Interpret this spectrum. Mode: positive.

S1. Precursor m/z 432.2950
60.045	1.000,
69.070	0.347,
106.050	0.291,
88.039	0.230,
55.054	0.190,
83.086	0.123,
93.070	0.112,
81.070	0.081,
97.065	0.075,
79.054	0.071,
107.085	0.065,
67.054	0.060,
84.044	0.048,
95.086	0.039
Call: Ion C22H42NO7+, likely [M+H]+ of C22H41NO7; structure open. Class: Carboxylic acids and derivatives. Eluted at 353 s.
Peak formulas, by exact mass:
- m/z 55.054 C4H7+
- m/z 60.045 C2H6NO+
- m/z 67.054 C5H7+
- m/z 69.070 C5H9+
- m/z 79.054 C6H7+
- m/z 81.070 C6H9+
- m/z 83.086 C6H11+
- m/z 84.044 C4H6NO+
- m/z 88.039 C3H6NO2+
- m/z 93.070 C7H9+
- m/z 97.065 C6H9O+
- m/z 106.050 C3H8NO3+
- m/z 107.085 C8H11+
Structure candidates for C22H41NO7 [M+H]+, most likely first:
- CCC(C)CCC(O)CC(=O)OC(CCCCC(C)C)CC(=O)NC(CO)C(=O)O (0.27)
- other (0.73)

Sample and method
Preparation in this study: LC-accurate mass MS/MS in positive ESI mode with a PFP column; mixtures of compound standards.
Sample: material: mixture of reference compounds (metabolites and exposome chemicals); run type: standard; method: positive ESI, PFP column
Title: 2022 CASMI Contest - Raw Data
MassIVE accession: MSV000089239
